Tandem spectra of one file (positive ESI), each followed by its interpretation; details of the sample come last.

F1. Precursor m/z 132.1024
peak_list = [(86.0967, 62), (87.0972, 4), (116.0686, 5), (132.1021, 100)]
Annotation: C6H14NO2+; most likely C6H13NO2 as [M+H]+. No structure assigned. Class: Carboxylic acids and derivatives. Estimated probability 0.99. tR 4.0 min.
Chance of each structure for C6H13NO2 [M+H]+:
- 7% 2-(propylamino)propanoic acid, CCCNC(C)C(=O)O
- 7% Leucine, CC(C)CC(N)C(=O)O
- 86% other
Peaks:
- 132.1021 = C6H14NO2+ precursor
- 86.0967 = C5H12N+ (CH2O2 lost)

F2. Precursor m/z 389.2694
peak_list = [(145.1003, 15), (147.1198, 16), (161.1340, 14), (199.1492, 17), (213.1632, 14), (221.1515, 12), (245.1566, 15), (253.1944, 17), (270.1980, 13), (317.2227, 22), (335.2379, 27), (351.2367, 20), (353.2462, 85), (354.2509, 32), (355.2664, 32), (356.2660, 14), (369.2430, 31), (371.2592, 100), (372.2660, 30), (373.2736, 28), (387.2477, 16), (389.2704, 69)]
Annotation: The ion is C24H37O4+. Class: Steroids and steroid derivatives. Estimated probability 1.00. tR 4.5 min.
Peaks:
- 389.2704 = C24H37O4+ precursor
- 371.2592 = C24H35O3+ (H2O lost)
- 353.2462 = C24H33O2+ (2 H2O lost)
- 335.2379 = C24H31O+ (3 H2O lost)
- 253.1944 = C19H25+
- 221.1515 = C14H21O2+
- 213.1632 = C16H21+
- 199.1492 = C15H19+
- 161.1340 = C12H17+
- 145.1003 = C11H13+

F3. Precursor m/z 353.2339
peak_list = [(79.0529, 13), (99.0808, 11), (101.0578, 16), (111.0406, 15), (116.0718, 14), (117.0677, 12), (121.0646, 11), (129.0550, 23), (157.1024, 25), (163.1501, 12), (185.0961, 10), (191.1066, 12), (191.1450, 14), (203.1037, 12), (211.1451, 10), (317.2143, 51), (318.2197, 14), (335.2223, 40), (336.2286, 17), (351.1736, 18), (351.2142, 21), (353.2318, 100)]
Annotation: The ion is C20H33O5+. Estimated probability 0.98. tR 4.1 min.
Chance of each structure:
- 7% Prostaglandin H2, CCCCCC(O)C=CC1C2CC(OO2)C1CC=CCCCC(=O)O as [M+H]+
- 6% CC1CCC2C(C)(CO)C(O)CCC2(C)C12CCC(CO)(CC(=O)O)O2 as [M+H-H2O]+
- 87% other
Peaks:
- 353.2318 = C20H33O5+ precursor
- 335.2223 = C20H31O4+ (H2O lost)
- 317.2143 = C20H29O3+ (2 H2O lost)
- 191.1450 = C13H19O+
- 191.1066 = C12H15O2+
- 185.0961 = C13H13O+
- 157.1024 = C12H13+
- 129.0550 = C6H9O3+
- 121.0646 = C8H9O+
- 99.0808 = C6H11O+
- 79.0529 = C6H7+

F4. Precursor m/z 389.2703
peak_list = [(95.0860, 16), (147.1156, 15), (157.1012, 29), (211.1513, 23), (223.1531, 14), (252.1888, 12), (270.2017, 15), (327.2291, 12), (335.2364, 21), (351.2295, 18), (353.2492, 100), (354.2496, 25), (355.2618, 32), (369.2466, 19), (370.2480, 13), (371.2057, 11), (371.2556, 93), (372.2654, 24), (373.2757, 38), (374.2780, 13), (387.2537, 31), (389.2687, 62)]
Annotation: The ion is C24H37O4+. Class: Steroids and steroid derivatives. Estimated probability 0.97. tR 4.5 min.
Peaks:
- 389.2687 = C24H37O4+ precursor
- 371.2556 = C24H35O3+ (H2O lost)
- 353.2492 = C24H33O2+ (2 H2O lost)
- 335.2364 = C24H31O+ (3 H2O lost)
- 327.2291 = C22H31O2+ (C2H6O2 lost)
- 157.1012 = C12H13+
- 147.1156 = C11H15+
- 95.0860 = C7H11+

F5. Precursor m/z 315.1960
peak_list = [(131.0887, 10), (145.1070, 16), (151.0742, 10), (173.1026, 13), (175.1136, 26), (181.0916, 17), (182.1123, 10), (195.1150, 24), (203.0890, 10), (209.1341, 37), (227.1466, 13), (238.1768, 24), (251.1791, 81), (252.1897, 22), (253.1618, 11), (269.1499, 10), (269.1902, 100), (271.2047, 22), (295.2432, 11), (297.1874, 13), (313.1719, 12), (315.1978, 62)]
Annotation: The ion is C20H27O3+. Estimated probability 1.00. tR 4.8 min.
Chance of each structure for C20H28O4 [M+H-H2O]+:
- 10% CC(C)(O)c1ccc2c(c1)C(O)CC1C(C)(C(=O)O)CCCC21C
- 4% 1beta,7beta-Dihydroxydehydroabietic acid, CC(C)c1ccc2c(c1)C(O)CC1C(C)(C(=O)O)CCC(O)C21C
- 86% other
Peaks:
- 315.1978 = C20H27O3+ precursor
- 297.1874 = C20H25O2+ (H2O lost)
- 271.2047 = C19H27O+ (CO2 lost)
- 269.1902 = C19H25O+ (CH2O2 lost)
- 251.1791 = C19H23+ (CH2O2 + H2O lost)
- 209.1341 = C16H17+
- 195.1150 = C15H15+
- 175.1136 = C12H15O+
- 151.0742 = C9H11O2+

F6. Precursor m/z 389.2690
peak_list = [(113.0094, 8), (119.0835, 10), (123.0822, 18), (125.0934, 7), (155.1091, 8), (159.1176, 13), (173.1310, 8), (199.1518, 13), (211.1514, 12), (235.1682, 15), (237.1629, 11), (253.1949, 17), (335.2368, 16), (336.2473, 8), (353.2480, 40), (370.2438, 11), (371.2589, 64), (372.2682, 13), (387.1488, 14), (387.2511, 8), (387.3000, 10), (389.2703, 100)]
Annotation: The ion is C24H37O4+. Class: Steroids and steroid derivatives. Estimated probability 0.99. tR 3.8 min.
Chance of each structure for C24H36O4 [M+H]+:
- 25% 3,12-Diketocholanic acid, CC(CCC(=O)O)C1CCC2C3CCC4CC(=O)CCC4(C)C3CC(=O)C12C
- 4% 3,6-Diketocholanic acid, CC(CCC(=O)O)C1CCC2C3CC(=O)C4CC(=O)CCC4(C)C3CCC12C
- 71% other
Peaks:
- 389.2703 = C24H37O4+ precursor
- 371.2589 = C24H35O3+ (H2O lost)
- 353.2480 = C24H33O2+ (2 H2O lost)
- 335.2368 = C24H31O+ (3 H2O lost)
- 253.1949 = C19H25+
- 235.1682 = C15H23O2+
- 173.1310 = C13H17+
- 159.1176 = C12H15+
- 123.0822 = C8H11O+

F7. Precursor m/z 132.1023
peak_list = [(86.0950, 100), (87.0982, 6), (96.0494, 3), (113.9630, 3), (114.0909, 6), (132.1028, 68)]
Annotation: C6H14NO2+; most likely C6H13NO2 as [M+H]+. No structure assigned. Class: Carboxylic acids and derivatives. Estimated probability 0.94. tR 4.1 min.
Chance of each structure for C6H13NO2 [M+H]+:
- 30% Isoleucine, CCC(C)C(N)C(=O)O
- 70% other
Peaks:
- 132.1028 = C6H14NO2+ precursor
- 114.0909 = C6H12NO+ (H2O lost)
- 86.0950 = C5H12N+ (CH2O2 lost)

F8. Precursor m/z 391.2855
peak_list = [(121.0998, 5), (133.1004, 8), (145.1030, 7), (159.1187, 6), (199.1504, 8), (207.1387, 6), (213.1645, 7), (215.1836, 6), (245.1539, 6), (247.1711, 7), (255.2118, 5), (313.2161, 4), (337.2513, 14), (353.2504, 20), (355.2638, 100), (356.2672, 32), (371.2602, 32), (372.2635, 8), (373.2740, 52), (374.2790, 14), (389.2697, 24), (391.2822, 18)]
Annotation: The ion is C24H39O4+. Estimated probability 1.00. tR 4.7 min.
Peaks:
- 391.2822 = C24H39O4+ precursor
- 373.2740 = C24H37O3+ (H2O lost)
- 355.2638 = C24H35O2+ (2 H2O lost)
- 337.2513 = C24H33O+ (3 H2O lost)
- 313.2161 = C21H29O2+ (C3H10O2 lost)
- 255.2118 = C19H27+
- 247.1711 = C16H23O2+
- 245.1539 = C16H21O2+
- 213.1645 = C16H21+
- 207.1387 = C13H19O2+
- 199.1504 = C15H19+
- 145.1030 = C11H13+
- 133.1004 = C10H13+
- 121.0998 = C9H13+

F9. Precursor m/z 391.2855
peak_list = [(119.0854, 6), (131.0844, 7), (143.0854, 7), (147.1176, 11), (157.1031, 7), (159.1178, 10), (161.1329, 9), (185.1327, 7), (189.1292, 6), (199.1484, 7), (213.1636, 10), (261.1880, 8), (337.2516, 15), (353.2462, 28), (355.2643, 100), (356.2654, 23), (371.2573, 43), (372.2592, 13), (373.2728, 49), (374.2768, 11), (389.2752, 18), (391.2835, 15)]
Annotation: The ion is C24H39O4+. Class: Steroids and steroid derivatives. Estimated probability 1.00. tR 4.7 min.
Peaks:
- 391.2835 = C24H39O4+ precursor
- 373.2728 = C24H37O3+ (H2O lost)
- 355.2643 = C24H35O2+ (2 H2O lost)
- 337.2516 = C24H33O+ (3 H2O lost)
- 213.1636 = C16H21+
- 199.1484 = C15H19+
- 189.1292 = C13H17O+
- 185.1327 = C14H17+
- 161.1329 = C12H17+
- 159.1178 = C12H15+
- 147.1176 = C11H15+
- 143.0854 = C11H11+
- 131.0844 = C10H11+
- 119.0854 = C9H11+

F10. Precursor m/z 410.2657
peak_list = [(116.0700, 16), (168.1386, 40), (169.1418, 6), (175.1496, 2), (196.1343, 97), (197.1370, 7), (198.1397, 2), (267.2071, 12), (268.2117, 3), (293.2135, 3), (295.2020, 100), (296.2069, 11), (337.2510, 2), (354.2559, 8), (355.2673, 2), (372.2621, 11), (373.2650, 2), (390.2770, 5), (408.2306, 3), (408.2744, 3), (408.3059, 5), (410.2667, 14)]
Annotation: C21H36N3O5+; most likely C21H35N3O5 as [M+H]+. No structure assigned. Class: Carboxylic acids and derivatives. Estimated probability 0.98. tR 4.3 min.
Peaks:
- 410.2667 = C21H36N3O5+ precursor
- 295.2020 = C16H27N2O3+
- 267.2071 = C15H27N2O2+
- 196.1343 = C11H18NO2+
- 168.1386 = C10H18NO+
- 116.0700 = C5H10NO2+

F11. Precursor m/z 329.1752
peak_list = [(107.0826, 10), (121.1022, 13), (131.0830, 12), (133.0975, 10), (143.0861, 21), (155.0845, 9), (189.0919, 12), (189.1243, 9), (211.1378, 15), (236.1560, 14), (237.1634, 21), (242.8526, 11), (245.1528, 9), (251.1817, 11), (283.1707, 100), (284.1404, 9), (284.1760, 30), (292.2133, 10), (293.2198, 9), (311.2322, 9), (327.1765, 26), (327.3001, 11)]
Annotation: The ion is C20H25O4+. Estimated probability 0.98. tR 4.2 min.
Peaks:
- 283.1707 = C19H23O2+ (CH2O2 lost)
- 251.1817 = C19H23+ (CH2O4 lost)
- 245.1528 = C16H21O2+ (C4H4O2 lost)
- 237.1634 = C18H21+ (C2H4O4 lost)
- 189.0919 = C12H13O2+
- 155.0845 = C12H11+
- 143.0861 = C11H11+
- 121.1022 = C9H13+

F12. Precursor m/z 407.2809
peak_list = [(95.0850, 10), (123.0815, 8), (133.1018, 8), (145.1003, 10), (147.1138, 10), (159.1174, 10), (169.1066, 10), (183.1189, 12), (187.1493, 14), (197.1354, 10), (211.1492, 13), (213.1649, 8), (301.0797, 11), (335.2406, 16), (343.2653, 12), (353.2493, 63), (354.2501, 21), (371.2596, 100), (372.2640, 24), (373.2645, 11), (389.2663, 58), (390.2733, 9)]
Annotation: The ion is C24H39O5+. Class: Steroids and steroid derivatives. Estimated probability 1.00. tR 3.8 min.
Peaks:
- 389.2663 = C24H37O4+ (H2O lost)
- 371.2596 = C24H35O3+ (2 H2O lost)
- 353.2493 = C24H33O2+ (3 H2O lost)
- 343.2653 = C23H35O2+ (CH2O2 + H2O lost)
- 335.2406 = C24H31O+ (H8O4 lost)
- 213.1649 = C16H21+
- 211.1492 = C16H19+
- 187.1493 = C14H19+
- 183.1189 = C14H15+
- 159.1174 = C12H15+
- 145.1003 = C11H13+
- 133.1018 = C10H13+
- 123.0815 = C8H11O+
- 95.0850 = C7H11+

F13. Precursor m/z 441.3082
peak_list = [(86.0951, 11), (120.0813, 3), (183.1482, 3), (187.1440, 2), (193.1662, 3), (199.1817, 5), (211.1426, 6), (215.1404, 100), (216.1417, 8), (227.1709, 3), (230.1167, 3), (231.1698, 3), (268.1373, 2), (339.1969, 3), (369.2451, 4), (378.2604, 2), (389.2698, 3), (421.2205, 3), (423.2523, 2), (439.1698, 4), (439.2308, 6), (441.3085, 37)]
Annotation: C22H41N4O5+; most likely C22H40N4O5 as [M+H]+. No structure assigned. Class: Polypeptides. Estimated probability 0.94. tR 3.9 min.
Chance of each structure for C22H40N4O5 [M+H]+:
- 5% CC(C)CC(N)C(=O)NC(CC(C)C)C(=O)N1CCCC1C(=O)NC(C(=O)O)C(C)C (in silico)
- 3% CCC(C)C(NC(=O)C(N)CC(C)C)C(=O)N1CCCC1C(=O)NC(C(=O)O)C(C)C (in silico)
- 3% CCC(C)C(N)C(=O)NC(CC(C)C)C(=O)N1CCCC1C(=O)NC(C(=O)O)C(C)C (in silico)
- 89% other
Peaks:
- 441.3085 = C22H41N4O5+ precursor
- 215.1404 = C10H19N2O3+
- 211.1426 = C11H19N2O2+
- 199.1817 = C11H23N2O+
- 86.0951 = C5H12N+

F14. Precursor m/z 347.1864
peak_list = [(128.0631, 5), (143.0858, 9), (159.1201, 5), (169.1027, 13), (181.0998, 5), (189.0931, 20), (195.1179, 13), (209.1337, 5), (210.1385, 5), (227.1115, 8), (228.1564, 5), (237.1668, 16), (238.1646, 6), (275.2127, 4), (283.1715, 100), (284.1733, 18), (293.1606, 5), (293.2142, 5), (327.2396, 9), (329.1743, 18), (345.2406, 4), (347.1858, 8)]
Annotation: The ion is C20H27O5+. Estimated probability 0.97. tR 4.2 min.
Peaks:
- 347.1858 = C20H27O5+ precursor
- 329.1743 = C20H25O4+ (H2O lost)
- 283.1715 = C19H23O2+ (CH2O2 + H2O lost)
- 209.1337 = C16H17+
- 195.1179 = C15H15+
- 189.0931 = C12H13O2+
- 181.0998 = C14H13+
- 169.1027 = C13H13+
- 143.0858 = C11H11+

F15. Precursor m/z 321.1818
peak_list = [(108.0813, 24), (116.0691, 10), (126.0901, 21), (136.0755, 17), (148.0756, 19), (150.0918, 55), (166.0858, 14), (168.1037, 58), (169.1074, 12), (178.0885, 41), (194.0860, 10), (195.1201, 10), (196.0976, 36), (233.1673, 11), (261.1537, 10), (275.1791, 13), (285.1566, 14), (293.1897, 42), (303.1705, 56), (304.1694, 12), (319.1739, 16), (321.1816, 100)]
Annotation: C17H25N2O4+; most likely C17H24N2O4 as [M+H]+. No structure assigned. Estimated probability 0.92. tR 3.8 min.
Peaks:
- 321.1816 = C17H25N2O4+ precursor
- 303.1705 = C17H23N2O3+ (H2O lost)
- 233.1673 = C14H21N2O+ (C3H4O3 lost)
- 196.0976 = C10H14NO3+
- 168.1037 = C9H14NO2+
- 166.0858 = C9H12NO2+
- 150.0918 = C9H12NO+
- 148.0756 = C9H10NO+
- 136.0755 = C8H10NO+
- 126.0901 = C7H12NO+
- 116.0691 = C5H10NO2+
- 108.0813 = C7H10N+

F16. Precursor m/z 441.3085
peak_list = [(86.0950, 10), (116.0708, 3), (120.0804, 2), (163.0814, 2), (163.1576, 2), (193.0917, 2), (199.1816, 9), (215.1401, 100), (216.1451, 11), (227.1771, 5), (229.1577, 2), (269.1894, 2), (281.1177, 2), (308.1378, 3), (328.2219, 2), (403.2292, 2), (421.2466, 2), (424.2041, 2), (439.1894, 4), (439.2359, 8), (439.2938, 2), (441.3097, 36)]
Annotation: C22H41N4O5+; most likely C22H40N4O5 as [M+H]+. No structure assigned. Class: Polypeptides. Estimated probability 0.95. tR 3.9 min.
Chance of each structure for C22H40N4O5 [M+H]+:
- 5% CC(C)CC(N)C(=O)NC(CC(C)C)C(=O)N1CCCC1C(=O)NC(C(=O)O)C(C)C (in silico)
- 3% CCC(C)C(NC(=O)C(N)CC(C)C)C(=O)N1CCCC1C(=O)NC(C(=O)O)C(C)C (in silico)
- 3% CCC(C)C(N)C(=O)NC(CC(C)C)C(=O)N1CCCC1C(=O)NC(C(=O)O)C(C)C (in silico)
- 89% other
Peaks:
- 441.3097 = C22H41N4O5+ precursor
- 227.1771 = C12H23N2O2+
- 215.1401 = C10H19N2O3+
- 199.1816 = C11H23N2O+
- 86.0950 = C5H12N+

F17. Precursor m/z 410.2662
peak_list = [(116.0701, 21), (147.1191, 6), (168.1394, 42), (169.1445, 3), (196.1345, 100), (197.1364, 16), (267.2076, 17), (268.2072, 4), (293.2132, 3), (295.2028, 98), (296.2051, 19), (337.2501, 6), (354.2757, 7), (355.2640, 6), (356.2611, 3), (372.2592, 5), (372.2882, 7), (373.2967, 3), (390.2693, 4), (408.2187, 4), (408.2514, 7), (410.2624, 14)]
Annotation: C21H36N3O5+; most likely C21H35N3O5 as [M+H]+. No structure assigned. Estimated probability 0.96. tR 4.3 min.
Peaks:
- 410.2624 = C21H36N3O5+ precursor
- 354.2757 = C19H36N3O3+ (C2O2 lost)
- 337.2501 = C19H33N2O3+ (C2H3NO2 lost)
- 295.2028 = C16H27N2O3+
- 267.2076 = C15H27N2O2+
- 196.1345 = C11H18NO2+
- 168.1394 = C10H18NO+
- 116.0701 = C5H10NO2+

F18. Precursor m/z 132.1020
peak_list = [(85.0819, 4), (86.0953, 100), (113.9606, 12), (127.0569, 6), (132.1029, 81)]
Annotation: C6H14NO2+; most likely C6H13NO2 as [M+H]+. No structure assigned. Estimated probability 0.94. tR 4.0 min.
Chance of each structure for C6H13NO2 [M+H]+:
- 30% Isoleucine, CCC(C)C(N)C(=O)O
- 5% Leucine, CC(C)CC(N)C(=O)O
- 65% other
Peaks:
- 132.1029 = C6H14NO2+ precursor
- 86.0953 = C5H12N+ (CH2O2 lost)

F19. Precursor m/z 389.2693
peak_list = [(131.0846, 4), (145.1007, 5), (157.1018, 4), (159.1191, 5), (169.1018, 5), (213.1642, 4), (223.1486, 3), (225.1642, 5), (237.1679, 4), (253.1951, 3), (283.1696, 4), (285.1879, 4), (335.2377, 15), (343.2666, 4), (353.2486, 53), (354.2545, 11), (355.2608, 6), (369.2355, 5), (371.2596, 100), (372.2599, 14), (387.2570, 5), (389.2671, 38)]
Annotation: The ion is C24H37O4+. Class: Steroids and steroid derivatives. Estimated probability 1.00. tR 4.2 min.
Peaks:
- 389.2671 = C24H37O4+ precursor
- 371.2596 = C24H35O3+ (H2O lost)
- 353.2486 = C24H33O2+ (2 H2O lost)
- 335.2377 = C24H31O+ (3 H2O lost)
- 285.1879 = C19H25O2+
- 225.1642 = C17H21+
- 169.1018 = C13H13+
- 145.1007 = C11H13+

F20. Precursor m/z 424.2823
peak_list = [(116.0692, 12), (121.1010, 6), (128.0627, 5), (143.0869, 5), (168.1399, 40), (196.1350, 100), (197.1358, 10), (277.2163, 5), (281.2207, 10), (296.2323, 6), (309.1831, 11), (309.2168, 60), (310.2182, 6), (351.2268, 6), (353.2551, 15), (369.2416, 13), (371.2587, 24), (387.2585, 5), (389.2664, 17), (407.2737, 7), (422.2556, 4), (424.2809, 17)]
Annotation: C22H38N3O5+; most likely C22H37N3O5 as [M+H]+. No structure assigned. Estimated probability 0.93. tR 4.7 min.
Peaks:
- 424.2809 = C22H38N3O5+ precursor
- 351.2268 = C19H31N2O4+ (C3H7NO lost)
- 309.2168 = C17H29N2O3+
- 296.2323 = C16H30N3O2+
- 281.2207 = C16H29N2O2+
- 277.2163 = C18H29O2+
- 196.1350 = C11H18NO2+
- 168.1399 = C10H18NO+
- 143.0869 = C11H11+
- 121.1010 = C9H13+
- 116.0692 = C5H10NO2+

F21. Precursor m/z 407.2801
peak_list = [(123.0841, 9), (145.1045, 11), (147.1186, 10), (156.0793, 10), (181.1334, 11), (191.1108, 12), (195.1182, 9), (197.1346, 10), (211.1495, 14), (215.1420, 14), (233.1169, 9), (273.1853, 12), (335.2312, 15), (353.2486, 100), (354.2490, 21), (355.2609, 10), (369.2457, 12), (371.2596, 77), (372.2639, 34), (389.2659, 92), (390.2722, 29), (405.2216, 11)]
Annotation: The ion is C24H39O5+. Class: Steroids and steroid derivatives. Estimated probability 1.00. tR 3.8 min.
Peaks:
- 389.2659 = C24H37O4+ (H2O lost)
- 371.2596 = C24H35O3+ (2 H2O lost)
- 353.2486 = C24H33O2+ (3 H2O lost)
- 273.1853 = C18H25O2+
- 233.1169 = C14H17O3+
- 215.1420 = C15H19O+
- 211.1495 = C16H19+
- 197.1346 = C15H17+
- 195.1182 = C15H15+
- 147.1186 = C11H15+

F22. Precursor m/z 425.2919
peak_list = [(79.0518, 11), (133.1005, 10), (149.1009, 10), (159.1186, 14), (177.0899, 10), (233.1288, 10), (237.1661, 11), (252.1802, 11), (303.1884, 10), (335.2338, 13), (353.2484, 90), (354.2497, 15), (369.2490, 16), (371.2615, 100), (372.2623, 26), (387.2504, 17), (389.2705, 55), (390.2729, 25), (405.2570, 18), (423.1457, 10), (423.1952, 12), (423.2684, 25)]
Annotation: C24H41O6+; most likely C24H40O6 as [M+H]+. No structure assigned. Class: Steroids and steroid derivatives. Estimated probability 0.92. tR 4.6 min.
Peaks:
- 389.2705 = C24H37O4+ (2 H2O lost)
- 371.2615 = C24H35O3+ (3 H2O lost)
- 353.2484 = C24H33O2+ (H8O4 lost)
- 335.2338 = C24H31O+ (H10O5 lost)
- 177.0899 = C11H13O2+
- 159.1186 = C12H15+
- 133.1005 = C10H13+

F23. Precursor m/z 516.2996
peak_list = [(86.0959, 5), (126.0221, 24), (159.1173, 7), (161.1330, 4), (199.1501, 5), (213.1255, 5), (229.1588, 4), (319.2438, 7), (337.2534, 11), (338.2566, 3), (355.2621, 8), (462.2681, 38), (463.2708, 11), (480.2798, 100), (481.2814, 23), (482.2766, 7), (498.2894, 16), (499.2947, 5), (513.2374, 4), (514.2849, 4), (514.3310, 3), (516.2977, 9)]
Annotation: [M+H]+ of C26H45NO7S. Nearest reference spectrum taurohyocholic acid, CC(CCC(=O)NCCS(=O)(=O)O)C1CCC2C3C(O)C(O)C4CC(O)CCC4(C)C3CCC12C; the fit is partial, so an isomer is as likely. (Steroids and steroid derivatives). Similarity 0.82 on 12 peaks. tR 3.9 min.
Peaks:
- 516.2977 = C26H46NO7S+ precursor
- 498.2894 = C26H44NO6S+ (H2O lost)
- 480.2798 = C26H42NO5S+ (2 H2O lost)
- 462.2681 = C26H40NO4S+ (3 H2O lost)
- 355.2621 = C24H35O2+
- 126.0221 = C2H8NO3S+

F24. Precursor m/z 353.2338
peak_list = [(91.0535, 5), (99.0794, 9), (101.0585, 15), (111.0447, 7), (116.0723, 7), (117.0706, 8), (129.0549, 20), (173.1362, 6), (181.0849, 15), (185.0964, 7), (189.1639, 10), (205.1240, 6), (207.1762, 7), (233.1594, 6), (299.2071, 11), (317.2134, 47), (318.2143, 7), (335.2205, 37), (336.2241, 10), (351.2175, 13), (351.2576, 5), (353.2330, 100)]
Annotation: The ion is C20H33O5+. Estimated probability 1.00. tR 4.1 min.
Peaks:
- 353.2330 = C20H33O5+ precursor
- 335.2205 = C20H31O4+ (H2O lost)
- 317.2134 = C20H29O3+ (2 H2O lost)
- 207.1762 = C14H23O+
- 205.1240 = C13H17O2+
- 189.1639 = C14H21+
- 185.0964 = C13H13O+
- 181.0849 = C10H13O3+
- 129.0549 = C6H9O3+
- 117.0706 = C9H9+
- 111.0447 = C6H7O2+
- 101.0585 = C5H9O2+
- 99.0794 = C6H11O+
- 91.0535 = C7H7+

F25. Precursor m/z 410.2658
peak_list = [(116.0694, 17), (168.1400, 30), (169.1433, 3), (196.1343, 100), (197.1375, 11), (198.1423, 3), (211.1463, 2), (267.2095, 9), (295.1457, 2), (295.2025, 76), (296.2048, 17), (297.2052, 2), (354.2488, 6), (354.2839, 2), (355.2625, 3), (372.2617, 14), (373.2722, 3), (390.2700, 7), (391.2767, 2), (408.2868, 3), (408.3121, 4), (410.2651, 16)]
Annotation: C21H36N3O5+; most likely C21H35N3O5 as [M+H]+. No structure assigned. Class: Carboxylic acids and derivatives. Estimated probability 0.98. tR 4.3 min.
Peaks:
- 410.2651 = C21H36N3O5+ precursor
- 295.2025 = C16H27N2O3+
- 196.1343 = C11H18NO2+
- 168.1400 = C10H18NO+
- 116.0694 = C5H10NO2+

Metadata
Sample origin: Mus musculus
Instrument: maXis
Preparation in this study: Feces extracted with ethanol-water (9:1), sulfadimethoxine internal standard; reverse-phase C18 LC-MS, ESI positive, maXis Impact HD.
Material: feces
Time: 11 months
Genotype: Cd8a knockout
Method: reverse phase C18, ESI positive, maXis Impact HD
Extract: ethanol-water (9:1)
Treatment: high-fat diet
Health: NASH, HCC, CD8KO
Antibiotics: none
Strain: C57Bl/6
Data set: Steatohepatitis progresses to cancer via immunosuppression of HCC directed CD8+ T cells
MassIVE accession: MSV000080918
